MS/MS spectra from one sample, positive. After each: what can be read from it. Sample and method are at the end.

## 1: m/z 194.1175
89.060 (9), 107.049 (5, C7H7O+ (C4H9NO lost)), 107.086 (1), 113.964 (1), 133.086 (3), 135.044 (54, C8H7O2+ (C3H9N lost)), 136.047 (6), 177.164 (2), 194.117 (100, C11H16NO2+ (precursor))
Assignment: The ion is C11H16NO2+. (p = 0.99). Elutes at 4.7 min.

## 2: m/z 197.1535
81.071 (18, C6H9+ (C6H12O2 lost)), 83.087 (17), 85.029 (100, C4H5O2+ (C8H16 lost)), 93.071 (15, C7H9+ (C5H12O2 lost)), 95.050 (25, C6H7O+ (C6H14O lost)), 95.087 (32, C7H11+ (C5H10O2 lost)), 97.102 (10, C7H13+ (C5H8O2 lost)), 99.046 (21), 100.076 (39), 107.087 (18, C8H11+ (C4H10O2 lost)), 109.066 (9, C7H9O+ (C5H12O lost)), 109.103 (23), 111.082 (15, C7H11O+ (C5H10O lost)), 111.118 (19, C8H15+ (C4H6O2 lost)), 121.103 (17, C9H13+ (C3H8O2 lost)), 125.098 (21), 135.118 (8, C10H15+ (C2H6O2 lost)), 137.061 (9), 137.097 (9, C9H13O+ (C3H8O lost)), 139.077 (9, C8H11O2+ (C4H10 lost)), 140.048 (29), 151.041 (22), 153.093 (8, C9H13O2+ (C3H8 lost)), 155.072 (9), 158.156 (18), 179.145 (8), 181.088 (9), 197.154 (43, C12H21O2+ (precursor))
Assignment: The ion is C12H21O2+. (p = 0.99). Elutes at 4.8 min.
Structure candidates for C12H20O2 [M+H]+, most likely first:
octyl but-2-ynoate, CC#CC(=O)OCCCCCCCC: 19%
something else: 81%

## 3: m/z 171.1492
83.086 (19, C6H11+ (C3H8N2O lost)), 85.030 (2), 88.953 (16), 89.071 (79, C3H9N2O+ (C6H10 lost)), 89.941 (2), 90.075 (2), 93.071 (2), 95.087 (2), 97.102 (2), 100.113 (3), 106.964 (3), 107.951 (4), 109.102 (4, C8H13+ (CH6N2O lost)), 111.081 (2), 113.025 (2), 122.020 (2), 125.097 (2), 125.962 (3), 130.061 (20), 130.968 (7), 138.035 (2), 147.040 (8), 148.977 (20), 149.942 (3), 150.016 (6), 153.093 (2), 171.149 (100, C9H19N2O+ (precursor))
Assignment: C9H19N2O+; most likely C9H18N2O as [M+H]+. No structure assigned. (p = 0.91). Elutes at 4.8 min.
Structure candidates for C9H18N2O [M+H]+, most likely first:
1-Cyclohexyl-3-ethylurea, CCNC(=O)NC1CCCCC1: 13%
something else: 87%

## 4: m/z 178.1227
88.023 (2), 91.056 (14), 95.087 (1), 119.049 (50, C8H7O+ (C3H9N lost)), 119.087 (1), 120.054 (5), 121.066 (2, C8H9O+ (C3H7N lost)), 133.066 (1), 147.046 (3), 155.977 (2), 178.123 (100, C11H16NO+ (precursor))
Assignment: The ion is C11H16NO+. (p = 1.00). Elutes at 4.8 min.

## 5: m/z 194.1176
89.060 (9), 107.049 (5, C7H7O+ (C4H9NO lost)), 133.086 (2), 135.044 (55, C8H7O2+ (C3H9N lost)), 136.047 (6), 177.163 (1), 194.118 (100, C11H16NO2+ (precursor))
Assignment: The ion is C11H16NO2+. (p = 0.99). Elutes at 4.8 min.

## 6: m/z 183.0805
81.070 (3), 83.086 (2), 84.960 (7), 90.948 (2), 93.070 (2), 95.049 (11, C6H7O+ (C7H4 lost)), 95.086 (4), 97.065 (2), 105.034 (100, C7H5O+ benzoyl), 106.037 (11), 109.102 (3), 113.964 (31), 117.980 (4), 123.044 (11), 123.081 (3), 125.060 (5), 131.974 (15), 140.047 (3), 141.959 (5), 153.055 (3), 155.070 (4), 159.969 (8), 165.091 (2), 183.080 (23, C13H11O+ (precursor))
Assignment: Benzophenone, O=C(c1ccccc1)c1ccccc1; C13H10O, [M+H]+. No standard was run. Class: Benzene and substituted derivatives. (p = 0.96). Elutes at 4.9 min.
Structure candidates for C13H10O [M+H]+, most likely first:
Benzophenone, O=C(c1ccccc1)c1ccccc1: 96%
something else: 4%

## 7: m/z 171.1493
83.086 (16, C6H11+ (C3H8N2O lost)), 88.953 (13), 89.071 (85, C3H9N2O+ (C6H10 lost)), 95.050 (2), 95.087 (2), 97.066 (2), 97.102 (2), 100.113 (2), 106.964 (2), 107.087 (2), 109.102 (4, C8H13+ (CH6N2O lost)), 111.045 (2), 113.025 (2), 122.021 (2), 125.098 (3), 125.962 (2), 130.061 (24), 130.968 (7), 135.117 (2), 148.977 (20), 149.942 (3), 150.016 (3), 153.092 (2), 171.149 (100, C9H19N2O+ (precursor))
Assignment: C9H19N2O+; most likely C9H18N2O as [M+H]+. No structure assigned. (p = 0.91). Elutes at 4.9 min.
Structure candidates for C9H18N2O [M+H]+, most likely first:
1-Cyclohexyl-3-ethylurea, CCNC(=O)NC1CCCCC1: 13%
something else: 87%

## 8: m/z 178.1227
88.023 (2), 91.055 (16, C7H7+ (C4H9NO lost)), 95.087 (2, C7H11+ (C4H5NO lost)), 105.034 (1), 119.049 (48, C8H7O+ (C3H9N lost)), 120.053 (6), 121.066 (3, C8H9O+ (C3H7N lost)), 121.102 (1), 147.044 (5), 161.062 (3), 178.122 (100, C11H16NO+ (precursor))
Assignment: The ion is C11H16NO+. (p = 1.00). Elutes at 4.9 min.

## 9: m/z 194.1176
89.060 (8), 95.050 (4, C6H7O+ (C5H9NO lost)), 107.049 (5, C7H7O+ (C4H9NO lost)), 133.086 (2), 135.044 (53, C8H7O2+ (C3H9N lost)), 136.047 (6), 149.060 (1), 167.070 (4), 177.163 (2), 194.117 (100, C11H16NO2+ (precursor))
Assignment: The ion is C11H16NO2+. (p = 0.99). Elutes at 4.9 min.

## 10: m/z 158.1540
88.970 (1), 90.949 (1), 90.978 (4), 95.087 (3, C7H11+ (C2H9NO lost)), 95.930 (1), 97.010 (1), 97.066 (5), 100.113 (1), 102.092 (39, C5H12NO+ (C4H8 lost)), 103.097 (1), 106.993 (1), 113.061 (1), 113.965 (6), 116.108 (1), 117.961 (1), 118.901 (1), 124.913 (1), 125.004 (2), 125.962 (1), 128.951 (13), 131.975 (1), 135.947 (5), 146.961 (9), 153.958 (4), 158.154 (100, C9H20NO+ (precursor))
Assignment: C9H20NO+; most likely C9H19NO as [M+H]+. No structure assigned. (p = 0.95). Elutes at 4.9 min.

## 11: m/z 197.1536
81.071 (17, C6H9+ (C6H12O2 lost)), 83.087 (18), 85.029 (100, C4H5O2+ (C8H16 lost)), 91.056 (5, C7H7+ (C5H14O2 lost)), 93.071 (10, C7H9+ (C5H12O2 lost)), 95.051 (10, C6H7O+ (C6H14O lost)), 95.086 (26, C7H11+ (C5H10O2 lost)), 97.066 (10, C6H9O+ (C6H12O lost)), 97.103 (11), 99.046 (12), 100.076 (20), 107.087 (13, C8H11+ (C4H10O2 lost)), 109.066 (5, C7H9O+ (C5H12O lost)), 109.103 (12, C8H13+ (C4H8O2 lost)), 111.082 (5, C7H11O+ (C5H10O lost)), 111.118 (10, C8H15+ (C4H6O2 lost)), 113.061 (5, C6H9O2+ (C6H12 lost)), 121.103 (11, C9H13+ (C3H8O2 lost)), 125.097 (5, C8H13O+ (C4H8O lost)), 137.061 (5), 137.134 (5, C10H17+ (C2H4O2 lost)), 140.047 (18), 151.040 (9), 158.156 (10), 163.150 (12), 171.067 (4), 179.144 (8, C12H19O+ (H2O lost)), 197.154 (44, C12H21O2+ (precursor))
Assignment: The ion is C12H21O2+. (p = 0.99). Elutes at 5.0 min.
Structure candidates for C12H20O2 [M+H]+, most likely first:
octyl but-2-ynoate, CC#CC(=O)OCCCCCCCC: 19%
something else: 81%

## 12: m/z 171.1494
83.086 (19, C6H11+ (C3H8N2O lost)), 88.954 (7), 89.071 (88, C3H9N2O+ (C6H10 lost)), 89.941 (2), 90.075 (2), 95.087 (3), 97.066 (2), 97.102 (3), 101.061 (3), 107.087 (2), 109.066 (2), 109.102 (2), 111.045 (2), 113.025 (2), 125.098 (5), 125.962 (2), 130.061 (28), 130.967 (4), 148.979 (12), 149.942 (2), 150.016 (2), 153.093 (3), 171.149 (100, C9H19N2O+ (precursor))
Assignment: C9H19N2O+; most likely C9H18N2O as [M+H]+. No structure assigned. (p = 0.91). Elutes at 5.0 min.
Structure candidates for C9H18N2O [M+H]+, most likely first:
1-Cyclohexyl-3-ethylurea, CCNC(=O)NC1CCCCC1: 13%
something else: 87%

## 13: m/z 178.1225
81.071 (2), 88.023 (3), 91.055 (15, C7H7+ (C4H9NO lost)), 95.087 (1), 105.071 (2, C8H9+ (C3H7NO lost)), 109.102 (1), 119.049 (52, C8H7O+ (C3H9N lost)), 120.053 (6), 121.066 (2), 133.103 (1), 147.046 (3), 155.976 (1), 161.060 (1), 178.122 (100, C11H16NO+ (precursor))
Assignment: The ion is C11H16NO+. (p = 1.00). Elutes at 5.0 min.

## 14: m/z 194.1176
89.060 (8), 107.049 (5, C7H7O+ (C4H9NO lost)), 133.086 (2), 135.044 (56, C8H7O2+ (C3H9N lost)), 136.047 (5), 167.070 (1), 177.163 (2), 194.117 (100, C11H16NO2+ (precursor))
Assignment: The ion is C11H16NO2+. (p = 0.99). Elutes at 5.0 min.

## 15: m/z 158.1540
81.071 (1), 88.970 (1), 90.949 (3), 90.977 (8), 95.087 (4), 97.066 (6), 98.069 (1), 100.113 (1), 102.092 (38, C5H12NO+ (C4H8 lost)), 103.096 (4), 113.061 (1), 113.965 (2), 117.961 (2), 125.004 (1), 125.962 (1), 128.951 (8), 131.975 (2), 135.947 (5), 141.092 (1), 146.961 (5), 149.883 (1), 153.957 (3), 158.154 (100, C9H20NO+ (precursor))
Assignment: C9H20NO+; most likely C9H19NO as [M+H]+. No structure assigned. (p = 0.94). Elutes at 5.0 min.

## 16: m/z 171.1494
81.071 (2), 83.086 (17, C6H11+ (C3H8N2O lost)), 88.954 (5), 89.071 (85, C3H9N2O+ (C6H10 lost)), 90.075 (2), 93.071 (2), 95.050 (2), 97.102 (3), 100.113 (2), 107.087 (2), 109.102 (2), 111.045 (4), 111.081 (2), 113.061 (2), 125.097 (3), 125.962 (2), 130.061 (34), 130.968 (3), 148.977 (11), 153.092 (3), 171.149 (100, C9H19N2O+ (precursor))
Assignment: C9H19N2O+; most likely C9H18N2O as [M+H]+. No structure assigned. (p = 0.90). Elutes at 5.1 min.
Structure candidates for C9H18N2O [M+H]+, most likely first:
1-Cyclohexyl-3-ethylurea, CCNC(=O)NC1CCCCC1: 13%
something else: 87%

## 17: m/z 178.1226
81.071 (2), 88.023 (3), 91.055 (18, C7H7+ (C4H9NO lost)), 95.087 (2, C7H11+ (C4H5NO lost)), 105.071 (2), 107.087 (2), 109.102 (1), 119.049 (51, C8H7O+ (C3H9N lost)), 119.087 (1), 120.053 (5), 121.066 (2, C8H9O+ (C3H7N lost)), 121.102 (2), 147.046 (3), 155.976 (1), 161.062 (2), 178.122 (100, C11H16NO+ (precursor))
Assignment: The ion is C11H16NO+. (p = 1.00). Elutes at 5.1 min.

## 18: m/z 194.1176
89.060 (8), 95.086 (1), 107.049 (4, C7H7O+ (C4H9NO lost)), 133.086 (3), 135.044 (55, C8H7O2+ (C3H9N lost)), 136.048 (5), 177.164 (2), 194.117 (100, C11H16NO2+ (precursor))
Assignment: The ion is C11H16NO2+. (p = 0.99). Elutes at 5.1 min.

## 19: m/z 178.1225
81.071 (1), 88.023 (4), 91.056 (16, C7H7+ (C4H9NO lost)), 92.059 (1), 95.087 (2, C7H11+ (C4H5NO lost)), 119.049 (52, C8H7O+ (C3H9N lost)), 120.053 (4), 147.046 (4), 161.061 (1), 178.122 (100, C11H16NO+ (precursor))
Assignment: The ion is C11H16NO+. (p = 1.00). Elutes at 5.2 min.

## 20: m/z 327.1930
81.071 (5, C6H9+), 83.086 (4, C6H11+), 85.102 (2, C6H13+), 87.045 (4, C4H7O2+), 89.061 (11), 95.017 (11), 95.087 (5, C7H11+), 97.103 (4), 98.985 (19), 100.019 (2), 109.066 (2, C7H9O+), 109.103 (4, C8H13+), 121.030 (4, C7H5O2+), 121.067 (4), 123.081 (2, C8H11O+), 133.087 (4), 149.096 (20, C10H13O+ (C9H15NaO2 lost)), 150.101 (3), 173.084 (3), 210.187 (6), 281.159 (3), 283.176 (6), 327.193 (100, C19H28NaO3+ (precursor))
Assignment: The ion is C19H28NaO3+. This ion alone may not settle the call. (p = 0.97). Elutes at 5.2 min.

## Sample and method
Source given for the study: environmental samples
Acquired on: Q-Exactive
Preparation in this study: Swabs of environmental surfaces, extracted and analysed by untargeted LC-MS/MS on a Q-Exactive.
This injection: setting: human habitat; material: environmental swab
Study: MS Human Habitat Group 2
